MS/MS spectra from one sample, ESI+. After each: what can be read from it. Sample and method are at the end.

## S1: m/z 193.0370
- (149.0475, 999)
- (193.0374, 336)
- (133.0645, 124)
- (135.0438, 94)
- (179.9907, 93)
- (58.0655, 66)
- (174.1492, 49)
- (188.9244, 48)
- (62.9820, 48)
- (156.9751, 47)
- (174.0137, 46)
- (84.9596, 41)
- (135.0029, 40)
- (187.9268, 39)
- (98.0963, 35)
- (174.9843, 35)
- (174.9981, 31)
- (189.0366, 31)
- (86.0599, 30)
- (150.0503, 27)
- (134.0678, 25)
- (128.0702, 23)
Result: Likely formula C7H10N2O2 ([M+K]+, ion C7H10KN2O2+). This ion alone may not settle the call. Confidence 0.90. RT = 0.3 min.
Assigned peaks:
  58.0655 = C3H8N+
  149.0475 = C6H10KN2+
  193.0374 = C7H10KN2O2+ precursor

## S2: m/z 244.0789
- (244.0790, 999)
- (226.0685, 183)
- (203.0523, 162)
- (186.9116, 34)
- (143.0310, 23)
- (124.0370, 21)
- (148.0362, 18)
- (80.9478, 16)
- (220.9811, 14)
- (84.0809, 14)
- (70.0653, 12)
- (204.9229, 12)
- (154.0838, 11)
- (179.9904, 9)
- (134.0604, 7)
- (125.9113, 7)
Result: Likely formula C8H15NO6 ([M+Na]+, ion C8H15NNaO6+). Confidence 0.96. RT = 0.3 min.
Possible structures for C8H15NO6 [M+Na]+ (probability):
  N#CCC(O)C(O)C(O)C(O)C(O)CO (in silico): 15%
  N-Acetyl-D-Mannosamine, CC(=O)NC(C=O)C(O)C(O)C(O)CO: 10%
  other: 75%
Assigned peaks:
  70.0653 = C4H8N+
  84.0809 = C5H10N+
  124.0370 = C4H7NNaO2+
  143.0310 = C4H8NaO4+
  154.0838 = C6H13NNaO2+
  203.0523 = C6H12NaO6+
  226.0685 = C8H13NNaO5+
  244.0790 = C8H15NNaO6+ precursor

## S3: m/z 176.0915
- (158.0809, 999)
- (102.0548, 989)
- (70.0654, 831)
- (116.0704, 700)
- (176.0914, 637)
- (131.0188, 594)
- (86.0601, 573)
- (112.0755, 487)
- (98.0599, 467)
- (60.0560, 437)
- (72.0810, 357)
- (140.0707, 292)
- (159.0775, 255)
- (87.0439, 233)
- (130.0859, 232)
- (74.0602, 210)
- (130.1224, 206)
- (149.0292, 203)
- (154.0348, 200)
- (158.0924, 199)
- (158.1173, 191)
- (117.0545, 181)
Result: Likely formula C7H13NO4 ([M+H]+, ion C7H14NO4+). Class: Carboxylic acids and derivatives. Confidence 0.93. RT = 0.3 min.
Possible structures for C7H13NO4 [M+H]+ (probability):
  Spermidic acid, O=C(O)CCCNCCC(=O)O: 14%
  CC(CC(=O)O)NC(C)C(=O)O: 5%
  other: 81%
Assigned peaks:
  70.0654 = C4H8N+
  72.0810 = C4H10N+
  74.0602 = C3H8NO+
  86.0601 = C4H8NO+
  87.0439 = C4H7O2+
  98.0599 = C5H8NO+
  102.0548 = C4H8NO2+
  112.0755 = C6H10NO+
  116.0704 = C5H10NO2+
  117.0545 = C5H9O3+
  130.0859 = C6H12NO2+
  140.0707 = C7H10NO2+
  158.0809 = C7H12NO3+
  176.0914 = C7H14NO4+ precursor

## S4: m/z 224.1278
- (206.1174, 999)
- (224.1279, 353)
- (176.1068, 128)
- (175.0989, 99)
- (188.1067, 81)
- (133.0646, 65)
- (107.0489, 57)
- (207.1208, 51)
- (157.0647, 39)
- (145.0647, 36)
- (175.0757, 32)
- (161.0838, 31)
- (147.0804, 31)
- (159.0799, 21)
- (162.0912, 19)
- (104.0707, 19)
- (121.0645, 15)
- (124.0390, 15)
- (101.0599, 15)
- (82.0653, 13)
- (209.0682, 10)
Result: Composition C12H18NO3+; not identified further. Confidence 1.00. RT = 0.4 min.
Assigned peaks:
  107.0489 = C7H7O+
  133.0646 = C9H9O+
  176.1068 = C11H14NO+
  188.1067 = C12H14NO+
  206.1174 = C12H16NO2+
  224.1279 = C12H18NO3+ precursor

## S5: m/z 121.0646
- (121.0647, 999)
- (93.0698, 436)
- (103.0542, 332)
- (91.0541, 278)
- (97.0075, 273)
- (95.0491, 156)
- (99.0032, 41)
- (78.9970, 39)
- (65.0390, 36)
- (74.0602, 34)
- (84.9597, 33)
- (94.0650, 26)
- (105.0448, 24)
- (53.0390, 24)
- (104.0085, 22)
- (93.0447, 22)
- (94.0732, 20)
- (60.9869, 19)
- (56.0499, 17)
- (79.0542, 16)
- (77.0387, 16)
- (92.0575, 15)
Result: Composition C8H9O+; not identified further. Confidence 1.00. RT = 0.4 min.
Assigned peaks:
  53.0390 = C4H5+
  65.0390 = C5H5+
  91.0541 = C7H7+
  93.0698 = C7H9+
  95.0491 = C6H7O+
  103.0542 = C8H7+
  121.0647 = C8H9O+ precursor

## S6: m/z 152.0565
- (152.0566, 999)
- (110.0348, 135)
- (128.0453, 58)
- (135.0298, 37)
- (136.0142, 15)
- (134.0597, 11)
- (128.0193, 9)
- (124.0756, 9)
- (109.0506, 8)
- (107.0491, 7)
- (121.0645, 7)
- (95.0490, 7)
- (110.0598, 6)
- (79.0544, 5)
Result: Composition C5H6N5O+; not identified further. Confidence 1.00. RT = 0.4 min.
Assigned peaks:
  109.0506 = C4H5N4+
  110.0348 = C4H4N3O+
  135.0298 = C5H3N4O+
  152.0566 = C5H6N5O+ precursor

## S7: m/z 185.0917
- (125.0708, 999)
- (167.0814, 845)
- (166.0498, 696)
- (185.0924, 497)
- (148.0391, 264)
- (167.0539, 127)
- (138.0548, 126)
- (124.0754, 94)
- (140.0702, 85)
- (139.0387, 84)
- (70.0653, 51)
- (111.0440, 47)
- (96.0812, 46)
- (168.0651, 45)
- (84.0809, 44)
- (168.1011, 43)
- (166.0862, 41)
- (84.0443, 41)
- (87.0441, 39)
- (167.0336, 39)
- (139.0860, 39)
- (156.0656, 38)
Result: Likely formula C8H12N2O3 ([M+H]+, ion C8H13N2O3+). Confidence 0.80. RT = 0.4 min.
Assigned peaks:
  70.0653 = C4H8N+
  84.0443 = C4H6NO+
  84.0809 = C5H10N+
  96.0812 = C6H10N+
  111.0440 = C6H7O2+
  124.0754 = C7H10NO+
  125.0708 = C6H9N2O+
  138.0548 = C7H8NO2+
  139.0387 = C7H7O3+
  140.0702 = C7H10NO2+
  167.0814 = C8H11N2O2+
  168.0651 = C8H10NO3+
  185.0924 = C8H13N2O3+ precursor

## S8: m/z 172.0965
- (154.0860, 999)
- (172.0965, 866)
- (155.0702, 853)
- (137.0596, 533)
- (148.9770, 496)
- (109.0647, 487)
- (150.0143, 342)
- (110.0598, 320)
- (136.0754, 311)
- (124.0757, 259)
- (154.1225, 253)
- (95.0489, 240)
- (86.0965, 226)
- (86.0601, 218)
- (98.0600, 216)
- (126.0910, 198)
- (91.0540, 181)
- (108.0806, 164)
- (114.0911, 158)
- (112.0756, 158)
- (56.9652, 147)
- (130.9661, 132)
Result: Composition C8H14NO3+; not identified further. Confidence 0.98. RT = 0.5 min.
Assigned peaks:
  86.0601 = C4H8NO+
  86.0965 = C5H12N+
  91.0540 = C7H7+
  95.0489 = C6H7O+
  98.0600 = C5H8NO+
  108.0806 = C7H10N+
  109.0647 = C7H9O+
  110.0598 = C6H8NO+
  112.0756 = C6H10NO+
  114.0911 = C6H12NO+
  124.0757 = C7H10NO+
  126.0910 = C7H12NO+
  136.0754 = C8H10NO+
  137.0596 = C8H9O2+
  154.0860 = C8H12NO2+
  155.0702 = C8H11O3+
  172.0965 = C8H14NO3+ precursor

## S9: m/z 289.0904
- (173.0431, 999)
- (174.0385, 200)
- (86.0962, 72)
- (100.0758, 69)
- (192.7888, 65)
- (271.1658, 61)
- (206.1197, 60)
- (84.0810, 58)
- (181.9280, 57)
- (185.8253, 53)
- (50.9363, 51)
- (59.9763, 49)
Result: Likely formula C11H14N4O4 ([M+Na]+, ion C11H14N4NaO4+). Confidence 0.94. RT = 0.5 min.
Assigned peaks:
  84.0810 = C5H10N+
  86.0962 = C5H12N+
  100.0758 = C5H10NO+
  173.0431 = C6H6N4NaO+
  174.0385 = C4H6N4O4+•

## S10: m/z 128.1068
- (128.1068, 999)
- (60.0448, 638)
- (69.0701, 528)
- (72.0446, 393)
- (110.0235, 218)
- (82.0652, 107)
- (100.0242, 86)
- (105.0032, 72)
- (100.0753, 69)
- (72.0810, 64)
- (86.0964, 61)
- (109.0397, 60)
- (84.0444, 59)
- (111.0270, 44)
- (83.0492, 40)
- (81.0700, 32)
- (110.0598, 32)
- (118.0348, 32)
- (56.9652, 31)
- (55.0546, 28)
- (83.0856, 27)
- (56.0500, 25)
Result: Composition C7H14NO+; not identified further. Confidence 1.00. RT = 0.5 min.
Assigned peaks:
  55.0546 = C4H7+
  60.0448 = C2H6NO+
  69.0701 = C5H9+
  72.0446 = C3H6NO+
  72.0810 = C4H10N+
  81.0700 = C6H9+
  82.0652 = C5H8N+
  83.0492 = C5H7O+
  83.0856 = C6H11+
  84.0444 = C4H6NO+
  86.0964 = C5H12N+
  100.0753 = C5H10NO+
  128.1068 = C7H14NO+ precursor

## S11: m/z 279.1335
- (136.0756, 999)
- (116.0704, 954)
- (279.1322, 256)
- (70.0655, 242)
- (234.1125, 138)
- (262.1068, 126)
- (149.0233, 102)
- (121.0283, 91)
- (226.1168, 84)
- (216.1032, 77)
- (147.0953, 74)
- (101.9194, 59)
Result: Level 3: C14H18N2O4 | [M+H]+ | tyrosyl-proline or isomer | NC(Cc1ccc(O)cc1)C(=O)N1CCCC1C(=O)O. RT = 0.6 min.
Assigned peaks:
  70.0655 = C4H8N+
  116.0704 = C5H10NO2+
  136.0756 = C8H10NO+
  234.1125 = C13H16NO3+
  262.1068 = C14H16NO4+
  279.1322 = C14H19N2O4+ precursor

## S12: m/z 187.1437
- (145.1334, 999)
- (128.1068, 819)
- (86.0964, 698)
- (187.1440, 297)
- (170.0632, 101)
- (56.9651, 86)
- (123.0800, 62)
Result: [M+H]+ of C9H18N2O2: N-(5-acetamidopentyl)acetamide, CC(=O)NCCCCCNC(C)=O. Confidence 0.99. RT = 0.7 min.
Possible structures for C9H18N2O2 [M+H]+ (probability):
  N-(5-acetamidopentyl)acetamide, CC(=O)NCCCCCNC(C)=O: 99%
  other: 1%
Assigned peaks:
  86.0964 = C5H12N+
  123.0800 = C8H11O+
  128.1068 = C7H14NO+ (piece *CCCCCNC(C)=O)
  145.1334 = C7H17N2O+
  187.1440 = C9H19N2O2+ precursor

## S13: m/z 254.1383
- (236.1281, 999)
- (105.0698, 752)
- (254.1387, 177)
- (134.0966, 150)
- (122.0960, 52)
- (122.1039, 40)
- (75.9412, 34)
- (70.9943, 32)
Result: Likely formula C13H19NO4 ([M+H]+, ion C13H20NO4+). Class: Benzene and substituted derivatives. Confidence 0.98. RT = 0.8 min.
Assigned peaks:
  105.0698 = C8H9+
  122.0960 = C8H12N+
  134.0966 = C9H12N+
  236.1281 = C13H18NO3+
  254.1387 = C13H20NO4+ precursor

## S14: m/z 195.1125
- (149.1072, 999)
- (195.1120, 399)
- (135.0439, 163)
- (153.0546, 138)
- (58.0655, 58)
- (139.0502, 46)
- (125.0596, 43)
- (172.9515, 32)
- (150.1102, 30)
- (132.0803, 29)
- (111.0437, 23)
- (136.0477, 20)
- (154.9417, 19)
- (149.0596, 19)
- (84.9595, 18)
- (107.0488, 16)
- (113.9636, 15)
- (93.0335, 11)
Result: Likely formula C10H14N2O2 ([M+H]+, ion C10H15N2O2+). Confidence 0.89. RT = 0.8 min.
Assigned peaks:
  58.0655 = C3H8N+
  125.0596 = C7H9O2+
  135.0439 = C8H7O2+
  139.0502 = C6H7N2O2+
  149.1072 = C9H13N2+
  195.1120 = C10H15N2O2+ precursor

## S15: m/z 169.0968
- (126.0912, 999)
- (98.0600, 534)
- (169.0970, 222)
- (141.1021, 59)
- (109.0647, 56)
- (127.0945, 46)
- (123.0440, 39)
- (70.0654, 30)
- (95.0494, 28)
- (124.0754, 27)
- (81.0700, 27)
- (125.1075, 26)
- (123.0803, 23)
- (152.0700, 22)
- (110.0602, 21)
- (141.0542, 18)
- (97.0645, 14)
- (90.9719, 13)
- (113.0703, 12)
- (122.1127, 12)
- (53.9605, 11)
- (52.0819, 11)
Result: Composition C8H13N2O2+; not identified further. Confidence 1.00. RT = 0.8 min.
Assigned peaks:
  98.0600 = C5H8NO+
  109.0647 = C7H9O+
  126.0912 = C7H12NO+
  141.1021 = C7H13N2O+
  169.0970 = C8H13N2O2+ precursor

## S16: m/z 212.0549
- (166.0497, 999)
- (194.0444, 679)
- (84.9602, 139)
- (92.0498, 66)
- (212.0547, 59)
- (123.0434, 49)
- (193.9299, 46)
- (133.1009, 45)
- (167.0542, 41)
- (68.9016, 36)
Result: Likely formula C9H9NO5 ([M+H]+, ion C9H10NO5+). Confidence 0.98. RT = 0.8 min.
Possible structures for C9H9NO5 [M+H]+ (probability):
  DIMBOA, COc1ccc2c(c1)OC(O)C(=O)N2O: 22%
  Betalamic acid, O=CC=C1C=C(C(=O)O)NC(C(=O)O)C1: 3%
  other: 75%
Assigned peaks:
  92.0498 = C6H6N+
  123.0434 = C7H7O2+
  166.0497 = C8H8NO3+
  194.0444 = C9H8NO4+
  212.0547 = C9H10NO5+ precursor

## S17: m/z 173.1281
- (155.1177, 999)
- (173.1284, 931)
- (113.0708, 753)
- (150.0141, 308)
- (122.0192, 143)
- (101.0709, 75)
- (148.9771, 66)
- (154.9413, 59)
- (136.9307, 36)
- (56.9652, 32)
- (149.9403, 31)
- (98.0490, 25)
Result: Likely formula C8H16N2O2 ([M+H]+, ion C8H17N2O2+). Confidence 0.99. RT = 0.9 min.
Possible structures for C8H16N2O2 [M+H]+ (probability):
  1-(3-hydroxybutyl)-1,3-diazinan-2-one, CC(O)CCN1CCCNC1=O: 21%
  other: 79%
Assigned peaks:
  101.0709 = C4H9N2O+
  113.0708 = C5H9N2O+
  155.1177 = C8H15N2O+
  173.1284 = C8H17N2O2+ precursor

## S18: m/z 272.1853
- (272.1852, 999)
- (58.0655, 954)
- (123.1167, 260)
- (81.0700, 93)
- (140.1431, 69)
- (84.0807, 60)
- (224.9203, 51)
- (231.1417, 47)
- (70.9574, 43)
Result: Likely formula C14H25NO4 ([M+H]+, ion C14H26NO4+). Confidence 0.97. RT = 2.2 min.
Possible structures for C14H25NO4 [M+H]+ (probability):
  COC(=O)CCC(=O)OC1CC(C)(C)NC(C)(C)C1: 25%
  CC1(C)CC(OC(=O)CCCC(=O)O)CC(C)(C)N1: 23%
  CC(CC(=O)OC1CC(C)(C)NC(C)(C)C1)C(=O)O: 4%
  other: 48%
Assigned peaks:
  58.0655 = C3H8N+
  81.0700 = C6H9+
  84.0807 = C5H10N+
  123.1167 = C9H15+
  140.1431 = C9H18N+
  272.1852 = C14H26NO4+ precursor

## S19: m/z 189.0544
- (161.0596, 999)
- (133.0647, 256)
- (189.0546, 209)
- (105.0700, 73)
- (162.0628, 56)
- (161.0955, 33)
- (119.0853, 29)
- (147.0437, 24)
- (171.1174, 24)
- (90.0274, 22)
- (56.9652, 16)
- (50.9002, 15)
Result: Composition C11H9O3+; not identified further. Confidence 1.00. RT = 2.3 min.
Assigned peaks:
  105.0700 = C8H9+
  133.0647 = C9H9O+
  161.0596 = C10H9O2+
  189.0546 = C11H9O3+ precursor

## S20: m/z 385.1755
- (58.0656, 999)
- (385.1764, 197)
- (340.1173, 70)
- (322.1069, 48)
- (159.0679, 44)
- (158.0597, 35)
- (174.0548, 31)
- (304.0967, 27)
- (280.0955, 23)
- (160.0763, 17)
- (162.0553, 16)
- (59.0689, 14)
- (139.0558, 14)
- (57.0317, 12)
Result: Best ion formula, uncertain: C21H25N2O5+. Confidence 0.79. RT = 2.4 min.
Assigned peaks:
  58.0656 = C3H8N+
  322.1069 = C19H16NO4+
  340.1173 = C19H18NO5+
  385.1764 = C21H25N2O5+ precursor

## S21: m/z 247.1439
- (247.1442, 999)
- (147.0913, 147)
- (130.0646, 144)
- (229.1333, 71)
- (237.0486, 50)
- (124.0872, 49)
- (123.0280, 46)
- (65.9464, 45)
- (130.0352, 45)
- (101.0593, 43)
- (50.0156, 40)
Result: Composition C14H19N2O2+; not identified further. Confidence 1.00. RT = 2.4 min.
Assigned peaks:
  50.0156 = C4H2+•
  101.0593 = C5H9O2+
  130.0646 = C9H8N+
  147.0913 = C9H11N2+
  229.1333 = C14H17N2O+
  247.1442 = C14H19N2O2+ precursor

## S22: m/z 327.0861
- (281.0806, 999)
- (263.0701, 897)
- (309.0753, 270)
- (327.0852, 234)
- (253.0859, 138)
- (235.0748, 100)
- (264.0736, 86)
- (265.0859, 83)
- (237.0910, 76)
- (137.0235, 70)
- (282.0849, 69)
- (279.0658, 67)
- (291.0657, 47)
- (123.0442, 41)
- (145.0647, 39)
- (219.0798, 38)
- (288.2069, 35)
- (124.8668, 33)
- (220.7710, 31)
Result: Likely formula C18H14O6 ([M+H]+, ion C18H15O6+). Confidence 0.74. RT = 2.6 min.
Assigned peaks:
  123.0442 = C7H7O2+
  137.0235 = C7H5O3+
  235.0748 = C16H11O2+
  237.0910 = C16H13O2+
  253.0859 = C16H13O3+
  263.0701 = C17H11O3+
  265.0859 = C17H13O3+
  279.0658 = C17H11O4+
  281.0806 = C17H13O4+
  291.0657 = C18H11O4+
  309.0753 = C18H13O5+
  327.0852 = C18H15O6+ precursor

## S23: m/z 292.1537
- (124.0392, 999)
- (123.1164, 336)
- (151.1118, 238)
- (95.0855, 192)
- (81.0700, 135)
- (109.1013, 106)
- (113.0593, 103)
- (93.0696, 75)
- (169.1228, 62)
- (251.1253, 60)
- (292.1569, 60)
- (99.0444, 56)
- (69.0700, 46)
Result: Composition C16H22NO4+; not identified further. Confidence 0.99. RT = 2.7 min.
Assigned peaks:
  69.0700 = C5H9+
  81.0700 = C6H9+
  93.0696 = C7H9+
  95.0855 = C7H11+
  99.0444 = C5H7O2+
  109.1013 = C8H13+
  113.0593 = C6H9O2+
  123.1164 = C9H15+
  124.0392 = C6H6NO2+
  151.1118 = C10H15O+
  169.1228 = C10H17O2+
  292.1569 = C16H22NO4+ precursor

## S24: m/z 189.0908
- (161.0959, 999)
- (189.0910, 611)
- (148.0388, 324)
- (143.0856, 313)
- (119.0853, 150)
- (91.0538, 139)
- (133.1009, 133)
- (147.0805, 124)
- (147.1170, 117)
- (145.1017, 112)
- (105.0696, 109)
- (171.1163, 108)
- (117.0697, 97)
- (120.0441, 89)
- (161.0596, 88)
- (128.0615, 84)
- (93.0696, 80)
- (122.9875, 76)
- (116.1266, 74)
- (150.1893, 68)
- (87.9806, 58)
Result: Composition C12H13O2+; not identified further. Confidence 1.00. RT = 2.7 min.
Assigned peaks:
  91.0538 = C7H7+
  93.0696 = C7H9+
  105.0696 = C8H9+
  117.0697 = C9H9+
  119.0853 = C9H11+
  133.1009 = C10H13+
  143.0856 = C11H11+
  145.1017 = C11H13+
  147.0805 = C10H11O+
  161.0596 = C10H9O2+
  161.0959 = C11H13O+
  189.0910 = C12H13O2+ precursor

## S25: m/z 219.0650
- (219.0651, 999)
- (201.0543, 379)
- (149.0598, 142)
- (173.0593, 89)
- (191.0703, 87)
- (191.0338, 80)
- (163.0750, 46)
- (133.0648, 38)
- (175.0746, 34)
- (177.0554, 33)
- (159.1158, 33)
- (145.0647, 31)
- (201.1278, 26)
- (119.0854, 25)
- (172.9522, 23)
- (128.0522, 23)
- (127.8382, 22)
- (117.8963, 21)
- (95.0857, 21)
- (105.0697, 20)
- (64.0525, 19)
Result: Likely formula C12H10O4 ([M+H]+, ion C12H11O4+). Confidence 0.72. RT = 2.7 min.
Assigned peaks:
  105.0697 = C8H9+
  119.0854 = C9H11+
  133.0648 = C9H9O+
  145.0647 = C10H9O+
  149.0598 = C9H9O2+
  163.0750 = C10H11O2+
  173.0593 = C11H9O2+
  175.0746 = C11H11O2+
  177.0554 = C10H9O3+
  191.0338 = C10H7O4+
  191.0703 = C11H11O3+
  201.0543 = C12H9O3+
  219.0651 = C12H11O4+ precursor

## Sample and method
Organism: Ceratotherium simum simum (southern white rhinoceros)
Mass spectrometer: Q Exactive
Study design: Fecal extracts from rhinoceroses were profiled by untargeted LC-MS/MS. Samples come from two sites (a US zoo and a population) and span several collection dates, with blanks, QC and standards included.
This injection: health: healthy; extract: methanol-water (1:1); sex: male; method: C18 reverse phase, positive ESI, Q Exactive; material: feces
Study: SD Zoo - Rhino fecal samples 2019
MassIVE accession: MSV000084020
